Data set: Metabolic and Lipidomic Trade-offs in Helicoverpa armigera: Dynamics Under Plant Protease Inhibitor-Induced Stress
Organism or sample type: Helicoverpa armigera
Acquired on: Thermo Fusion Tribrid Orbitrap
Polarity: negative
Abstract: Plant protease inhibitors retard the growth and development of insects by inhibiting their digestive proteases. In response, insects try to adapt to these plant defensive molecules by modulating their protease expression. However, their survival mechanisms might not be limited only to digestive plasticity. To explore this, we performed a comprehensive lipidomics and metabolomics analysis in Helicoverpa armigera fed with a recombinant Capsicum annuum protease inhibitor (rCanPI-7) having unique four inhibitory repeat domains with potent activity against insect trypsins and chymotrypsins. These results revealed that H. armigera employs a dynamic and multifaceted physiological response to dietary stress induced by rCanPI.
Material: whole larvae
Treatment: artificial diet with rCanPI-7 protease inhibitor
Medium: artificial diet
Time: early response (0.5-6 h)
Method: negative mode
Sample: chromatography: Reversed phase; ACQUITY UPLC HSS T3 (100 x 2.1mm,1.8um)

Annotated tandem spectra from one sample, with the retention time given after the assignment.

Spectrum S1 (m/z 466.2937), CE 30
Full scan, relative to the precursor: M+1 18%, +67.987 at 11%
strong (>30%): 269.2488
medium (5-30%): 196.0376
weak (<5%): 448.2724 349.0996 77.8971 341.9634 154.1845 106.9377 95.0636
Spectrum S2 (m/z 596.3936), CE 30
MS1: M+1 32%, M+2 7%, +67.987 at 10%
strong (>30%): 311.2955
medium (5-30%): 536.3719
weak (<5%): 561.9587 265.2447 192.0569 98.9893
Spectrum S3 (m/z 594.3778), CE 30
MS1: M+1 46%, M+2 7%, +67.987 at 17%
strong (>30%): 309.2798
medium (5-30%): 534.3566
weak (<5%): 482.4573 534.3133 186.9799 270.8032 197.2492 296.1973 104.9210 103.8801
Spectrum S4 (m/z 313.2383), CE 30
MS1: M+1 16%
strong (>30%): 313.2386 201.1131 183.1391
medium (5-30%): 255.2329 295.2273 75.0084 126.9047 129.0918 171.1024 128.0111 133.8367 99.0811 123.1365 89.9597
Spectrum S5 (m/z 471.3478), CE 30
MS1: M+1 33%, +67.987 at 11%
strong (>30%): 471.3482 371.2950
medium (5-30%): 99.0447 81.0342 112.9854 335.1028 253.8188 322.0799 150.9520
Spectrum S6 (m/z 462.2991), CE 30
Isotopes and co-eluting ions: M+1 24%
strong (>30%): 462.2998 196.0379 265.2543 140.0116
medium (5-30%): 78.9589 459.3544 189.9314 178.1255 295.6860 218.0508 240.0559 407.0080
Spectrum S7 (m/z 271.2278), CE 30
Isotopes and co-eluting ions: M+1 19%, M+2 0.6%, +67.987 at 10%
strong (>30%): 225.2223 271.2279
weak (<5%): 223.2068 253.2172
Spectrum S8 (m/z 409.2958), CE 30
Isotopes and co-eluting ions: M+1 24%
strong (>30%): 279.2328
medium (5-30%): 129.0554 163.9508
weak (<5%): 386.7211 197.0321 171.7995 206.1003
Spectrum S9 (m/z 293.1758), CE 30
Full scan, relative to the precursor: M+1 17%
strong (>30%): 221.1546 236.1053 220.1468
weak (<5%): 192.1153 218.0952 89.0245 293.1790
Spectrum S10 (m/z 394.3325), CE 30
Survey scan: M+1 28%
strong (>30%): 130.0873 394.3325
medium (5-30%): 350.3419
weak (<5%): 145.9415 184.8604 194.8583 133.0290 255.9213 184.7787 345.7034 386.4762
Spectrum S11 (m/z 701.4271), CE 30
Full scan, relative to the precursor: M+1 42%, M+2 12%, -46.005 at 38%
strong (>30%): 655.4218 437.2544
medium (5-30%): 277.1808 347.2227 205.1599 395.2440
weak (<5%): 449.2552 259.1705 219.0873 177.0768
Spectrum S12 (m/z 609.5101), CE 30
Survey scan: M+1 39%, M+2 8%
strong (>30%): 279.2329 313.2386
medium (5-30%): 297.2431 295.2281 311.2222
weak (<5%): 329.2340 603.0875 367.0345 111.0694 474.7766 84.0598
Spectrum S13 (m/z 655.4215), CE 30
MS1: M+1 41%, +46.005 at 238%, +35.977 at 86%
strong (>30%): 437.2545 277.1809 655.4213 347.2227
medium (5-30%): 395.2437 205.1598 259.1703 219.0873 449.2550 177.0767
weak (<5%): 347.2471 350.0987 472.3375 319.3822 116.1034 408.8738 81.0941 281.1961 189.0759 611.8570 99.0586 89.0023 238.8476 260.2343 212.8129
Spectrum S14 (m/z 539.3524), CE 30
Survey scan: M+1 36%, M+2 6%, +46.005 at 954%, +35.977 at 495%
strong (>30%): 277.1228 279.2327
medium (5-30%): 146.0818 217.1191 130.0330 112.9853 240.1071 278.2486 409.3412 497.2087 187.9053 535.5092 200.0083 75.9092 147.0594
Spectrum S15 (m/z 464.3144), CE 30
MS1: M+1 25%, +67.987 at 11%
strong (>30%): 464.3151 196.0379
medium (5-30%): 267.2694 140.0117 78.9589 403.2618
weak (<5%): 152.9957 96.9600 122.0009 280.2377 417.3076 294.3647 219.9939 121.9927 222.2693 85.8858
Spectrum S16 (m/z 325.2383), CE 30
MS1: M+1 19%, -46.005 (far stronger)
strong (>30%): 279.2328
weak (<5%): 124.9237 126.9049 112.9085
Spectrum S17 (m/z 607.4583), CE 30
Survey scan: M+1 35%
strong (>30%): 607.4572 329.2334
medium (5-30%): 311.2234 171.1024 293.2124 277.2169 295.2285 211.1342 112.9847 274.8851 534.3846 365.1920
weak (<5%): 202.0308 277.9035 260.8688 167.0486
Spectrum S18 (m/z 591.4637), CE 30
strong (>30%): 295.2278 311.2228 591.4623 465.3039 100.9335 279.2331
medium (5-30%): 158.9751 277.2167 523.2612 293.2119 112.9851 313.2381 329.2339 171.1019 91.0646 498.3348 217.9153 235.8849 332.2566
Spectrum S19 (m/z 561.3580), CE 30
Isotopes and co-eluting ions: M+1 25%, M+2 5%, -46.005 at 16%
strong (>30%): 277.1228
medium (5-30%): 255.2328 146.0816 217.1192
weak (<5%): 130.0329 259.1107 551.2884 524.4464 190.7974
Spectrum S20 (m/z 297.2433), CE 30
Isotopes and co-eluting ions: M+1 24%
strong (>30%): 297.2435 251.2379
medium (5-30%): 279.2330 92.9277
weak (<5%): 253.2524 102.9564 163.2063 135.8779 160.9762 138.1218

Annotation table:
S1 (466.2937): Lipid: LPE 17:0 (C22H46NO7P, [M-H]-). The spectrum gives chain length, not branching or attachment site. tR 4.2 min.
Annotated peaks: 269.2488 = C17H33O2- | 196.0376 = C5H11NO5P-
S2 (596.3936): [M+HCOO]- of LPC 20:0, C28H58NO7P (rule-based lipid annotation). tR 6.7 min.
Annotated peaks: 536.3719 = C27H55NO7P- | 311.2955 = C20H39O2-
S3 (594.3778): LPC 20:1, C28H56NO7P, [M+HCOO]-; lysophosphatidylcholine by its class-specific fragments. The chain is known only by its carbons and double bonds. tR 5.1 min.
Annotated peaks: 534.3566 = C27H53NO7P- | 309.2798 = C20H37O2-
S4 (313.2383): Composition C18H33O4-; not identified further. Class: Fatty Acyls. tR 5.2 min.
Annotated peaks: 313.2386 = precursor | 295.2273 = C18H31O3- | 255.2329 = C16H31O2- | 201.1131 = C10H17O4- | 183.1391 = C11H19O2- | 171.1024 = C9H15O3- | 129.0918 = C7H13O2- | 99.0811 = C6H11O- | 75.0084 = C2H3O3-
S5 (471.3478): Composition C30H47O4-; not identified further. tR 4.4 min.
Annotated peaks: 471.3482 = precursor | 371.2950 = C25H39O2- | 99.0447 = C5H7O2- | 81.0342 = C5H5O-
S6 (462.2991): Composition C23H45NO6P-; not identified further. Class: Glycerophospholipids. Confidence 0.99. tR 4.4 min.
Annotated peaks: 462.2998 = precursor | 265.2543 = C18H33O- | 240.0559 = C11H13O4P-• | 196.0379 = C5H11NO5P- | 140.0116 = C2H7NO4P- | 78.9589 = O3P-
S7 (271.2278): Composition C16H31O3-; not identified further. Class: Fatty Acyls. tR 5.0 min.
Annotated peaks: 271.2279 = precursor | 225.2223 = C15H29O-
S8 (409.2958): Composition C24H41O5-; not identified further. Confidence 0.93. tR 5.5 min.
Annotated peaks: 279.2328 = C18H31O2- | 129.0554 = C6H9O3-
S9 (293.1758): The ion is best explained as C17H25O4-. tR 4.3 min.
Annotated peaks: 293.1790 = precursor | 236.1053 = C13H16O4-• | 221.1546 = C14H21O2- | 220.1468 = C14H20O2-•
S10 (394.3325): Likely formula C24H45NO3 ([M-H]-, ion C24H44NO3-). Class: Carboxylic acids and derivatives. tR 6.9 min.
Annotated peaks: 394.3325 = precursor | 350.3419 = C23H44NO- | 130.0873 = C6H12NO2-
S11 (701.4271): Composition C40H61O10-; not identified further. Confidence 0.98. tR 5.0 min.
Annotated peaks: 655.4218 = C39H59O8- | 437.2544 = C24H37O7- | 395.2440 = C22H35O6- | 347.2227 = C21H31O4- | 277.1808 = C17H25O3- | 205.1599 = C14H21O-
S12 (609.5101): Tentative composition C37H69O6-. tR 5.9 min.
Annotated peaks: 329.2340 = C18H33O5- | 313.2386 = C18H33O4- | 311.2222 = C18H31O4- | 297.2431 = C18H33O3- | 295.2281 = C18H31O3- | 279.2329 = C18H31O2-
S13 (655.4215): Likely formula C39H60O8 ([M-H]-, ion C39H59O8-). Class: Benzene and substituted derivatives. tR 4.9 min.
Annotated peaks: 655.4213 = precursor | 449.2550 = C25H37O7- | 437.2545 = C24H37O7- | 395.2437 = C22H35O6- | 347.2227 = C21H31O4- | 277.1809 = C17H25O3- | 259.1703 = C17H23O2- | 219.0873 = C9H15O6- | 205.1598 = C14H21O- | 177.0767 = C7H13O5-
Candidates for C39H60O8 [M-H]-, with the chance of each: CC(C)(C)c1cc(CCC(=O)OCC(CO)(CO)COC(=O)CCc2cc(C(C)(C)C)c(O)c(C(C)(C)C)c2)cc(C(C)(C)C)c1O: 55% | something else: 45%
S14 (539.3524): Likely formula C29H52N2O5S ([M-H]-, ion C29H51N2O5S-). Class: Fatty Acyls. Confidence 0.94. tR 5.4 min.
Annotated peaks: 409.3412 = C24H45N2O3- | 279.2327 = C18H31O2- | 278.2486 = C18H32NO- | 240.1071 = C12H18NO2S- | 217.1191 = C9H17N2O4- | 147.0594 = C5H11N2OS- | 146.0818 = C6H12NO3- | 130.0330 = C5H8NOS-
Candidates for C29H52N2O5S [M-H]-, with the chance of each: CCCCCC=CCC=CCCCCCCCC(=O)SCCNC(=O)CCNC(=O)C(O)C(C)(C)CO (in silico): 14% | CCCCCC=CCC=CCCCCCCCC(=O)OCC(C)(C)C(O)C(=O)NCCC(=O)NCCS (in silico): 5% | something else: 81%
S15 (464.3144): Composition C23H47NO6P-; not identified further. Class: Glycerophospholipids. tR 5.9 min.
Annotated peaks: 464.3151 = precursor | 403.2618 = C21H40O5P- | 267.2694 = C18H35O- | 196.0379 = C5H11NO5P- | 152.9957 = C3H6O5P- | 140.0117 = C2H7NO4P- | 78.9589 = O3P-
S16 (325.2383): Composition C19H33O4-; not identified further. tR 5.9 min.
Annotated peaks: 279.2328 = C18H31O2-
S17 (607.4583): Composition C36H63O7-; not identified further. Class: Fatty Acyls. Confidence 0.98. tR 5.5 min.
Annotated peaks: 607.4572 = precursor | 329.2334 = C18H33O5- | 311.2234 = C18H31O4- | 295.2285 = C18H31O3- | 293.2124 = C18H29O3- | 277.2169 = C18H29O2- | 211.1342 = C12H19O3- | 171.1024 = C9H15O3-
S18 (591.4637): Composition C36H63O6-; not identified further. Class: Fatty Acyls. tR 6.8 min.
Annotated peaks: 591.4623 = precursor | 329.2339 = C18H33O5- | 313.2381 = C18H33O4- | 311.2228 = C18H31O4- | 295.2278 = C18H31O3- | 293.2119 = C18H29O3- | 279.2331 = C18H31O2- | 277.2167 = C18H29O2- | 171.1019 = C9H15O3-
S19 (561.3580): Composition C28H53N2O7S-; not identified further. Confidence 0.91. tR 6.4 min.
Annotated peaks: 259.1107 = C11H19N2O3S- | 255.2328 = C16H31O2- | 217.1192 = C9H17N2O4- | 146.0816 = C6H12NO3- | 130.0329 = C5H8NOS-
S20 (297.2433): Composition C18H33O3-; not identified further. Class: Fatty Acyls. May be an in-source fragment. Confidence 1.00. tR 5.4 min.
Annotated peaks: 297.2435 = precursor | 279.2330 = C18H31O2- | 253.2524 = C17H33O- | 251.2379 = C17H31O-
